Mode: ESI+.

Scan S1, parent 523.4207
89.0589 31
97.1007 9 C7H13+
117.0918 9 C6H13O2+
133.0865 71
177.1122 45
178.1163 15
197.2271 9 C14H29+
221.1377 23
283.1752 17 C12H27O7+
285.2816 29 C18H37O2+
327.2021 40 C14H31O8+
328.2029 9
329.3067 13 C20H41O3+
523.4196 100 C28H59O8+ precursor
Call: Ion C28H59O8+, likely [M+H]+ of C28H58O8; structure open. Class: Organooxygen compounds. (p = 0.90). Observed at 7.3 min.
Candidates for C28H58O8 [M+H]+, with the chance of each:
CCCCCCCCCCCCCCOCCOCCOCCOCCOCCOCCOCCO, p=0.45
not listed, p=0.55

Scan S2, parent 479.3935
83.0831 10
89.0589 34
113.1317 8 C8H17+
117.0895 9 C6H13O2+
133.0859 68
177.1150 58
197.2277 22 C14H29+
221.1398 9
239.1498 12 C10H23O6+
283.1767 55 C12H27O7+
284.1796 18
285.2798 20 C18H37O2+
373.3298 9 C22H45O4+
479.3946 100 C26H55O7+ precursor
Call: Ion C26H55O7+, likely [M+H]+ of C26H54O7; structure open. Class: Organooxygen compounds. (p = 0.95). Observed at 7.3 min.
Candidates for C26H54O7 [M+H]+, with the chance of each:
3,6,9,12,15,18-Hexaoxadotriacontan-1-ol, CCCCCCCCCCCCCCOCCOCCOCCOCCOCCOCCO, p=0.47
not listed, p=0.53

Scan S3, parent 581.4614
89.0596 28
133.0878 38
177.1133 47
195.1226 9 C8H19O5+
221.1391 10
265.1659 11 C12H25O6+
283.1749 21 C12H27O7+
283.2607 10 C18H35O2+
299.2944 28 C19H39O2+
343.3195 14 C21H43O3+
371.2264 38 C16H35O9+
493.4126 14 C27H57O7+ loss of C4H8O2
537.4333 9 C29H61O8+ loss of C2H4O
581.4618 100 C31H65O9+ precursor
Call: Ion C31H65O9+, likely [M+H]+ of C31H64O9; structure open. Class: Organooxygen compounds. (p = 0.92). Observed at 7.6 min.
Candidates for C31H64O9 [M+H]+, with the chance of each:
CCCCCCCCCCCCCCCOCCOCCOCCOCCOCCOCCOCCOCCO, p=0.28
not listed, p=0.72

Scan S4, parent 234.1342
97.9712 12
101.0603 11 C5H9O2+
111.0452 20 C6H7O2+
173.0625 7
173.0826 34 C8H13O4+ loss of C2H7NO
174.0900 12
197.1297 10
199.0705 8
209.9475 9
217.1062 100 C10H17O5+ loss of NH3
218.1046 11 C9H16NO5+ loss of CH4
221.0705 9
227.0952 13
229.0862 13
Call: Ion formula C10H20NO5+; adduct and structure open. (p = 0.91). Observed at 2.7 min.

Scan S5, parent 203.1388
113.0371 14
132.1024 100 C6H14NO2+ loss of C3H5NO
138.1000 18
157.1335 11 C8H17N2O+ loss of CH2O2
158.1373 12
178.9582 9
181.0127 10
181.9463 9
184.9691 21
185.0803 15
185.1272 13 C9H17N2O2+ loss of H2O
185.8215 9
185.9627 13
203.1397 61 C9H19N2O3+ precursor
Call: Ion C9H19N2O3+, likely [M+H]+ of C9H18N2O3; structure open. Class: Carboxylic acids and derivatives. (p = 0.95). Observed at 0.8 min.
Candidates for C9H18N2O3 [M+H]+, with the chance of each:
Ala-Ile, CCC(C)C(NC(=O)C(C)N)C(=O)O, p=0.14
Ala-Leu, CC(C)CC(NC(=O)C(C)N)C(=O)O, p=0.07
not listed, p=0.79

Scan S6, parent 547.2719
95.0891 13
183.0305 12 C8H7O5+
237.1556 13
245.9359 13
285.1310 100
286.0922 12
286.1375 31
296.1187 15
300.1797 15
337.0552 14
347.1667 13
371.1663 18 C16H28NaO8+
527.5106 19
544.2723 14
Call: Ion C24H44NaO12+, likely [2M+Na]+ of C12H22O6; structure open. Class: Hydroxy acids and derivatives. Another ion of the same compound would help confirm this. (p = 0.93). Observed at 3.0 min.

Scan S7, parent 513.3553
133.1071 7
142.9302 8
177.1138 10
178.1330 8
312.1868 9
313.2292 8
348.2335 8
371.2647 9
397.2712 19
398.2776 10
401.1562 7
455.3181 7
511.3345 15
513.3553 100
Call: Not annotated. Observed at 6.8 min.

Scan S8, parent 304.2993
90.9541 2
91.0534 6 C7H7+
107.0691 4
157.0175 3
203.0566 2
206.0616 3
212.0361 3
212.2367 25 C14H30N+ loss of C7H8
213.0929 2
213.2441 7
256.9054 2
284.1355 2
287.1444 3
304.2999 100 C21H38N+ precursor
Call: Ion formula C21H38N+; adduct and structure open. Class: Benzene and substituted derivatives. (p = 0.98). Observed at 5.7 min.

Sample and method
Sample origin: Homo sapiens
Instrument: maXis
Study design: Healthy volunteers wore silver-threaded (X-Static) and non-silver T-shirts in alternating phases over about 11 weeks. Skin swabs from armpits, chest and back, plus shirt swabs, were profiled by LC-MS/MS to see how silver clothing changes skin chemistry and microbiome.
This injection: time: Week 7; method: reverse phase C18, positive ESI, Maxis Impact II; material: skin swab, chest; clinical group: healthy
Data set: Lululemon clothes study
